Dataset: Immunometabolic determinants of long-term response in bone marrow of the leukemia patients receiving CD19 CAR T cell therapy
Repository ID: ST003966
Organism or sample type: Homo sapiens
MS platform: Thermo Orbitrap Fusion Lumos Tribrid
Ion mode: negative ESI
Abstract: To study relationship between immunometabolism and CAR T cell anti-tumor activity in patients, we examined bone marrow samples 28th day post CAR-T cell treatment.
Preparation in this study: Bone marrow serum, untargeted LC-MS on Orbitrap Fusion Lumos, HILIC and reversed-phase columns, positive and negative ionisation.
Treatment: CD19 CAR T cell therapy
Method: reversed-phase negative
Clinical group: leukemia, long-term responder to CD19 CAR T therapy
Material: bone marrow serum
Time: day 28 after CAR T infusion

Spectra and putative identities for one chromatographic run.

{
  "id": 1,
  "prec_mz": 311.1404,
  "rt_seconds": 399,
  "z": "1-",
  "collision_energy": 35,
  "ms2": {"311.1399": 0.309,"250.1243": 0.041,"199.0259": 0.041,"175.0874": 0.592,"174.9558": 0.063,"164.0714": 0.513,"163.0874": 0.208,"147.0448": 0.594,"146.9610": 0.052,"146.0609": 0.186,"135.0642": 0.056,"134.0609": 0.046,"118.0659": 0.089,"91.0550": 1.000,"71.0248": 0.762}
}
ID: The ion is C18H19N2O3-. Class: Carboxylic acids and derivatives. Estimated probability 1.00.

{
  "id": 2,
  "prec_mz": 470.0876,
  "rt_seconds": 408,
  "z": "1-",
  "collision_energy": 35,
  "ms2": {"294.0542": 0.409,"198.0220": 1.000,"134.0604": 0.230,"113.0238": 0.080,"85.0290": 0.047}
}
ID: C18H20N3O10S-; most likely C18H21N3O10S as [M-H]-. No structure assigned. Class: Organooxygen compounds. Estimated probability 0.99.
Structure candidates for C18H21N3O10S [M-H]-, most likely first: 12% CC(=O)Nc1ccc(S(=O)(=O)N(c2cc(C)on2)C2OC(C(=O)O)C(O)C(O)C2O)cc1 (in silico); 88% something else

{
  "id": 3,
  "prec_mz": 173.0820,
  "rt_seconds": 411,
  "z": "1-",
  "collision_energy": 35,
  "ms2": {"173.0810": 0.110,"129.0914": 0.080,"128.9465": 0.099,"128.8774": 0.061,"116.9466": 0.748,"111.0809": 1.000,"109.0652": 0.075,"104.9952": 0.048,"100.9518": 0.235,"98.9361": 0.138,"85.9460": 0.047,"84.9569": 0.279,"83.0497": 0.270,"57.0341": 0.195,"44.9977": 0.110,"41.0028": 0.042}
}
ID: C8H13O4-; most likely C8H14O4 as [M-H]-. No structure assigned. Class: Fatty Acyls. Estimated probability 0.98.
Structure candidates for C8H14O4 [M-H]-, most likely first: 46% Suberic acid, O=C(O)CCCCCCC(=O)O; 54% something else

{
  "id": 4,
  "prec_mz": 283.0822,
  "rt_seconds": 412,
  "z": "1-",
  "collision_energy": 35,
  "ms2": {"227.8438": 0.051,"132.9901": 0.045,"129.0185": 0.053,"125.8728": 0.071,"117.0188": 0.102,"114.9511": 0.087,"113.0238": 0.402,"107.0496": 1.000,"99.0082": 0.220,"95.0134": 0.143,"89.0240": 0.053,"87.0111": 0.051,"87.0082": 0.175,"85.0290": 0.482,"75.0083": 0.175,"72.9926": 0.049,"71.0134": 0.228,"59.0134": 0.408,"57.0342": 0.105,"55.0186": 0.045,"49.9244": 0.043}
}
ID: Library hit: P-cresol glucuronide; C13H16O7; [M-H]-; Cc1ccc(OC2OC(C(=O)O)C(O)C(O)C2O)cc1. No standard was run, so an isomer is possible. Compound class: Organic oxygen compounds > Organooxygen compounds.

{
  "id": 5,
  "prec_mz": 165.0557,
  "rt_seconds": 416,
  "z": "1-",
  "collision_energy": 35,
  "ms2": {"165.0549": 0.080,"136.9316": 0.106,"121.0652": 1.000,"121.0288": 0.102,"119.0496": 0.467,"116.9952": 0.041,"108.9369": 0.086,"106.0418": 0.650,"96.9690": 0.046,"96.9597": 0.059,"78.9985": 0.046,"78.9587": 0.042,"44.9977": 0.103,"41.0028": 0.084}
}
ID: C9H10O3, seen as [M-H]-. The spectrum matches 3-(3-Hydroxyphenyl)propionic acid, O=C(O)CCc1cccc(O)c1 (MSI level 2). Compound class: Phenylpropanoids and polyketides / Phenylpropanoic acids.

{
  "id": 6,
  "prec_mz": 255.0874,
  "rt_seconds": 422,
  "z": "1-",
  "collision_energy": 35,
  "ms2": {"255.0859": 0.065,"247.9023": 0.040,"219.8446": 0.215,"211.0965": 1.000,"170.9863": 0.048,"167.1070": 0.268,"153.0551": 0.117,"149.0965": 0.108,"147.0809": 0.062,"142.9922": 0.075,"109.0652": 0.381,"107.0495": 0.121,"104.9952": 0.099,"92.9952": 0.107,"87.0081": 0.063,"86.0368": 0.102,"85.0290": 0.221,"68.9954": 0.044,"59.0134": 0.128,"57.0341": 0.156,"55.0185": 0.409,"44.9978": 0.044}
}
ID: Assigned ions: 211.0965 C11H15O4-, 167.1070 C10H15O2-, 109.0652 C7H9O-, 85.0290 C4H5O2-, 57.0341 C3H5O-, 55.0185 C3H3O-. C12H15O6-; most likely C12H16O6 as [M-H]-. No structure assigned. Estimated probability 0.98.
Structure candidates for C12H16O6 [M-H]-, most likely first: 8% CCC(O)c1oc(CCC(=O)O)c(C(=O)O)c1C; 4% Paralactonic acid D, CC1C=C(CCC(=O)O)C(=O)OC1CCC(=O)O; 4% Threo-Telfairic acid, CCC(=CC=CC(C(=O)O)C(C)C(=O)O)C(=O)O; 84% something else

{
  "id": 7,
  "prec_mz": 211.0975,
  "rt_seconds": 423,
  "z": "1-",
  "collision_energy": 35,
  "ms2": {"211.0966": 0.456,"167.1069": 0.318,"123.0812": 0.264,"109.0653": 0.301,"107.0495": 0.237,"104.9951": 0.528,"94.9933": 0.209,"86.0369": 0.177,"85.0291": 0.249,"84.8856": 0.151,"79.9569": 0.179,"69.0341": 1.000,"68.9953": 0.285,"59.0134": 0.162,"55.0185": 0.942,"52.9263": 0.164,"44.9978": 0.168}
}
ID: Fragments: 167.1069 C10H15O2-, 109.0653 C7H9O-, 69.0341 C4H5O-, 55.0185 C3H3O-. The ion is C11H15O4-. Estimated probability 0.96.
Structure candidates for C11H16O4 [M-H]-, most likely first: 34% Methylenolactocin, C=C1C(=O)OC(CCCCC)C1C(=O)O; 26% Communiol H, CCC(O)C1CC(CC=CC=O)C(=O)O1; 5% 5-(3',4'-Dihydroxybutylidene)-3-propylfuran-2(5H)-one, CCCC1=CC(=CCC(O)CO)OC1=O; 35% something else

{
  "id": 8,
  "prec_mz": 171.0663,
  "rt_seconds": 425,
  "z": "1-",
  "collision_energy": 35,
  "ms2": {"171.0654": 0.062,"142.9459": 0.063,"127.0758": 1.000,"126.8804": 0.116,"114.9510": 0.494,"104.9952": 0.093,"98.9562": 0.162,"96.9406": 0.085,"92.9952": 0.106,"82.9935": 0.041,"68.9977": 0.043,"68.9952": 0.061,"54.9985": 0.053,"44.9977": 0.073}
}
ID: C8H11O4-; most likely C8H12O4 as [M-H]-. No structure assigned. Estimated probability 0.98.
Structure candidates for C8H12O4 [M-H]-, most likely first: 5% cyclohexane-1,1-dicarboxylic acid, O=C(O)C1(C(=O)O)CCCCC1; 4% 2-methylcyclopentane-1,1-dicarboxylic acid, CC1CCCC1(C(=O)O)C(=O)O; 3% 3,4,4-trimethylpent-2-enedioic acid, CC(=CC(=O)O)C(C)(C)C(=O)O; 3% 1,3-Cyclohexanedicarboxylic acid, O=C(O)C1CCCC(C(=O)O)C1; 85% something else

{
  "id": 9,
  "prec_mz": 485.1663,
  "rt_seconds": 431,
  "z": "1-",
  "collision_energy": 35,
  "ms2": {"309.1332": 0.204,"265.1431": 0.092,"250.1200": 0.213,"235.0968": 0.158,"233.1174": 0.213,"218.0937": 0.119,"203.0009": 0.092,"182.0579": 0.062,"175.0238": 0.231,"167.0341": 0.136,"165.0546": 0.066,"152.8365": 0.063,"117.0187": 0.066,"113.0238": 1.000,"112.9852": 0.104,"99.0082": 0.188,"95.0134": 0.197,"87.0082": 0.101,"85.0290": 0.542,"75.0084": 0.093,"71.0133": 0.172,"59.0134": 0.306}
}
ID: Fragment formulas: 309.1332 C16H21O6-, 233.1174 C14H17O3-, 175.0238 C6H7O6-, 113.0238 C5H5O3-, 85.0290 C4H5O2-, 59.0134 C2H3O2-. The ion is C22H29O12-. Estimated probability 1.00.

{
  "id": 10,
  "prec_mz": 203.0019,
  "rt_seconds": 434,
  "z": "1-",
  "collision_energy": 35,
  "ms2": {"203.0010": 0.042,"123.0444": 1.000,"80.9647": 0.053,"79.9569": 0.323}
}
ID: Main product ions: 123.0444 C7H7O2-, 80.9647 HO3S-. C7H7O5S-; most likely C7H8O5S as [M-H]-. No structure assigned. Class: Organic sulfuric acids and derivatives. Estimated probability 1.00.

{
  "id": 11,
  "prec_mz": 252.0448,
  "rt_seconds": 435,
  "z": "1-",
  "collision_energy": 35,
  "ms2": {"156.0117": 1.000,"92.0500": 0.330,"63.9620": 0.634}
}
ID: C10H10N3O3S-; most likely C10H11N3O3S as [M-H]-. No structure assigned. Class: Benzene and substituted derivatives. Estimated probability 1.00.

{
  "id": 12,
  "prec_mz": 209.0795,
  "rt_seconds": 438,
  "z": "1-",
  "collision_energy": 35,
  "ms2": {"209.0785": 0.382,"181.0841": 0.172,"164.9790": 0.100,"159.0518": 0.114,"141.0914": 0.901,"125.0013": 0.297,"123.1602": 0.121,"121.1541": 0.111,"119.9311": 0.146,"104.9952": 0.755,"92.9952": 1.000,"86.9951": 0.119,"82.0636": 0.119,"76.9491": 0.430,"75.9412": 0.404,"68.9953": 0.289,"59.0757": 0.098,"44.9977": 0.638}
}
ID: The ion is C9H14NaO4-. Another ion of the same compound would help confirm this. Estimated probability 0.98.

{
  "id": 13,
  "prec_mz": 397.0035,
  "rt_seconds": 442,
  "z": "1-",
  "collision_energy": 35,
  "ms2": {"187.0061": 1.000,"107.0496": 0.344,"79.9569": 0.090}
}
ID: The ion is C14H14NaO8S2-. Another ion of the same compound would help confirm this. Estimated probability 0.97.

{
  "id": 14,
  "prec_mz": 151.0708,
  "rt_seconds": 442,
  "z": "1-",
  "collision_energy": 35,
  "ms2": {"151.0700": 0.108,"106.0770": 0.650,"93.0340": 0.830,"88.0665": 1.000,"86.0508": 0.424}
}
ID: Unassigned.

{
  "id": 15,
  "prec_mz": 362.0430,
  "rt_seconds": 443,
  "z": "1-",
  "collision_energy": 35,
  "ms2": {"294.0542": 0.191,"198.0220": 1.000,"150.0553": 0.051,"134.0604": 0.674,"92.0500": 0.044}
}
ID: The ion is C13H13N3NaO6S-. Class: Benzene and substituted derivatives. Another ion of the same compound would help confirm this. Estimated probability 0.98.

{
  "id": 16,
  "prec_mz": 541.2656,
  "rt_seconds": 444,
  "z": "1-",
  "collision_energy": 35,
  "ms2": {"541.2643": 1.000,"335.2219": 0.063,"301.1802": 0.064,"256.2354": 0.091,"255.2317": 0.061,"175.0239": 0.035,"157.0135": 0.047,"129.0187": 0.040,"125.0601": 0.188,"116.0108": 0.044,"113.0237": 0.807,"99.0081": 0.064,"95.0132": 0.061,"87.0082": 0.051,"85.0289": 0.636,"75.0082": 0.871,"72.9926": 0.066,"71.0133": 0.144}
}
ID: Tentative composition C27H41O11-. Estimated probability 0.69.
Structure candidates for C27H42O11 [M-H]-, most likely first: 34% CC12CCC(O)CC1CCC1C2C(O)CC2(C)C1CCC2(O)C(=O)COC1OC(C(=O)O)C(O)C(O)C1O; 20% Cortolone-3-glucuronide, CC12CC(OC3OC(C(=O)O)C(O)C(O)C3O)CCC1CCC1C2C(=O)CC2(C)C1CCC2(O)C(O)CO; 5% CC12CCC(OC3OC(C(=O)O)C(O)C(O)C3O)CC1CCC1C2C(O)CC2(C)C1CCC2(O)C(=O)CO; 41% something else

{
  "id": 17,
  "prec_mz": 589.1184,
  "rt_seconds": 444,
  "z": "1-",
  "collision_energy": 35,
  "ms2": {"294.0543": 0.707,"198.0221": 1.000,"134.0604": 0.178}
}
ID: Peaks explained: 198.0221 C8H8NO3S-, 134.0604 C8H8NO-. The ion is C24H25N6O8S2-. Class: Benzene and substituted derivatives. Estimated probability 0.98.

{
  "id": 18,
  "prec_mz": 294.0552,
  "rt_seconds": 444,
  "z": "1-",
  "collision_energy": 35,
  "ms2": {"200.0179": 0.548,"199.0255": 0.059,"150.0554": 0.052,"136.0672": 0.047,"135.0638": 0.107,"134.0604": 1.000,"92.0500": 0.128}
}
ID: [M-H]- of C12H13N3O4S: Acetyl-sulfamethoxazole, CC(=O)Nc1ccc(S(=O)(=O)Nc2cc(C)on2)cc1, or an isomer much like it. Class: Benzene and substituted derivatives. Estimated probability 1.00.
Structure candidates for C12H13N3O4S [M-H]-, most likely first: 49% Acetyl-sulfamethoxazole, CC(=O)Nc1ccc(S(=O)(=O)Nc2cc(C)on2)cc1; 51% something else

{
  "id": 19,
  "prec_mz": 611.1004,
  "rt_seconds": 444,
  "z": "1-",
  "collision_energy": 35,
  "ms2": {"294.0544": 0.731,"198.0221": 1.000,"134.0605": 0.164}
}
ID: The ion is C24H24N6NaO8S2-. Another ion of the same compound would help confirm this. Estimated probability 0.96.

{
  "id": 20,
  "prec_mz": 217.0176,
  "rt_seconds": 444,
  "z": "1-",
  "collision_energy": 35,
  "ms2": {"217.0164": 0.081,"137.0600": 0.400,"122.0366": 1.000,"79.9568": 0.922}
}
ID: C8H9O5S-; most likely C8H10O5S as [M-H]-. No structure assigned. Class: Organic sulfuric acids and derivatives. Estimated probability 0.84.
Structure candidates for C8H10O5S [M-H]-, most likely first: 21% 2-methoxy-4-methylphenol sulfate, COc1cc(C)ccc1OS(=O)(=O)O; 79% something else

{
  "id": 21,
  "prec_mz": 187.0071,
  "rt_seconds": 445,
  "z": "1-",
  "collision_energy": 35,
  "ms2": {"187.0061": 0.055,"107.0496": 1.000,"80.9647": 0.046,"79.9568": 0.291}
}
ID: C7H7O4S-; most likely C7H8O4S as [M-H]-. No structure assigned. Class: Organic sulfuric acids and derivatives. Estimated probability 1.00.
Structure candidates for C7H8O4S [M-H]-, most likely first: 37% p-Cresol sulfate, Cc1ccc(OS(=O)(=O)O)cc1; 5% o-cresol sulfate, Cc1ccccc1OS(=O)(=O)O; 58% something else

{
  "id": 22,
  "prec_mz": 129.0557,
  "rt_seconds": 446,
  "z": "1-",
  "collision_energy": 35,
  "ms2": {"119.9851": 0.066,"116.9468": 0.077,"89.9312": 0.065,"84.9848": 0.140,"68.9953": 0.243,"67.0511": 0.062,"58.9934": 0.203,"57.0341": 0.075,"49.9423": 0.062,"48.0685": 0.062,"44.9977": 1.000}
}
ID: The ion is C6H9O3-. Estimated probability 0.99.

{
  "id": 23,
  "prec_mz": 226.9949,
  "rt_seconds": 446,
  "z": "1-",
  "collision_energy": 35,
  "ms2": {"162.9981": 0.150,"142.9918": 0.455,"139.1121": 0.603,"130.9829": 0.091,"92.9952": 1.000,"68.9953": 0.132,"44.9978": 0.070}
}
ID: Main product ions: 162.9981 C4HF6-, 142.9918 C4F5-, 92.9952 C3F3-. The ion is C5H2F7O2-. Estimated probability 0.97.

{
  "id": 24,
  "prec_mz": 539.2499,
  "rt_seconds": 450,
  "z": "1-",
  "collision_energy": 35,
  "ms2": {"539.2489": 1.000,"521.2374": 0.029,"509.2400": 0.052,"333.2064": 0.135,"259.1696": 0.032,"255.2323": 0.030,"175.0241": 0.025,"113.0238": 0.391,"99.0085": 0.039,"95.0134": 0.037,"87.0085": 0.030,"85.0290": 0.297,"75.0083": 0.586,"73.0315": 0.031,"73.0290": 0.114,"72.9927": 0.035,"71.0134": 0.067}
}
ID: C27H39O11-; most likely C27H40O11 as [M-H]-. No structure assigned. Class: Steroids and steroid derivatives. Estimated probability 0.97.
Structure candidates for C27H40O11 [M-H]-, most likely first: 6% Tetrahydroaldosterone-3-glucuronide, CC12CCC(OC3OC(C(=O)O)C(O)C(O)C3O)CC1CCC1C2C2CC3(C(O)O2)C(C(=O)CO)CCC13; 5% CC12CCC(OC3OC(C(=O)O)C(O)C(O)C3O)CC1CCC1C2C(=O)CC2(C)C1CCC2(O)C(=O)CO; 4% CC12CCC(O)CC1CCC1C2C(=O)CC2(C)C1CCC2(O)C(=O)COC1OC(C(=O)O)C(O)C(O)C1O; 85% something else

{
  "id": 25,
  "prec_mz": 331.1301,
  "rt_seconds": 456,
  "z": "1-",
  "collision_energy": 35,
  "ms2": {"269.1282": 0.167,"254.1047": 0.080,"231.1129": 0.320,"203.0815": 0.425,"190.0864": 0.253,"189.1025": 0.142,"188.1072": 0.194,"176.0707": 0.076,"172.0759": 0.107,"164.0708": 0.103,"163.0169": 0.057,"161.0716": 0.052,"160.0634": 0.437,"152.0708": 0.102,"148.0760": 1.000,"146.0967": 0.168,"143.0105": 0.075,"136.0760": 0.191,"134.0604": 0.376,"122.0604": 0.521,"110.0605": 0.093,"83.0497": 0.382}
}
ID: Peaks explained: 203.0815 C11H11N2O2-, 148.0760 C9H10NO-, 122.0604 C7H8NO-. C17H19N2O5-; most likely C17H20N2O5 as [M-H]-. No structure assigned. Estimated probability 0.77.
